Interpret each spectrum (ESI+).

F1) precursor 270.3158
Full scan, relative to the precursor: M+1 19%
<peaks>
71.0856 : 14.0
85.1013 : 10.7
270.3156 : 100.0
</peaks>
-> The ion is C18H40N+. Likely class: Organonitrogen compounds. Eluted at 143 s. Energy setting: 30.
Peak assignments: 270.3156 C18H40N+ precursor; 85.1013 C6H13+; 71.0856 C5H11+

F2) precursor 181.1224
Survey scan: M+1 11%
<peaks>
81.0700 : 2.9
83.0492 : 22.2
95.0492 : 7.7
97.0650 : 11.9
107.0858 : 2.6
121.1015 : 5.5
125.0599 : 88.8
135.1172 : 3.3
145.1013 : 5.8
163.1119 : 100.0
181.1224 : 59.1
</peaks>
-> The ion is C11H17O2+. Eluted at 143 s. Energy setting: 30.
Peak assignments: 181.1224 C11H17O2+ precursor; 163.1119 C11H15O+ (loss of H2O); 145.1013 C11H13+ (loss of 2 H2O); 125.0599 C7H9O2+ (loss of C4H8); 121.1015 C9H13+ (loss of C2H4O2); 97.0650 C6H9O+ (loss of C5H8O); 95.0492 C6H7O+ (loss of C5H10O); 83.0492 C5H7O+ (loss of C6H10O)

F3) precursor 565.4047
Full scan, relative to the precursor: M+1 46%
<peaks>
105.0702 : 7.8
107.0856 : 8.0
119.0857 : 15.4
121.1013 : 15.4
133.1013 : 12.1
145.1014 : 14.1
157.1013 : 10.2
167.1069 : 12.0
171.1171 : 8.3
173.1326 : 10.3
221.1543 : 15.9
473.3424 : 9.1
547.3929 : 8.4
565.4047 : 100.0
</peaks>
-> The ion is C40H53O2+. Eluted at 144 s. Energy setting: 30.
Peak assignments: 565.4047 C40H53O2+ precursor; 547.3929 C40H51O+ (loss of H2O); 473.3424 C33H45O2+ (loss of C7H8); 221.1543 C14H21O2+; 173.1326 C13H17+; 171.1171 C13H15+; 167.1069 C10H15O2+; 157.1013 C12H13+; 145.1014 C11H13+; 133.1013 C10H13+; 121.1013 C9H13+; 119.0857 C9H11+; 107.0856 C8H11+; 105.0702 C8H9+

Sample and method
Species: Arabidopsis thaliana
Mass spectrometer: Thermo Q Exactive HF hybrid Orbitrap
Method: lipidomics, CSH C18, positive mode
Material: plant tissue
Dataset: Arabidopsis Nit1 knockout metabolomics
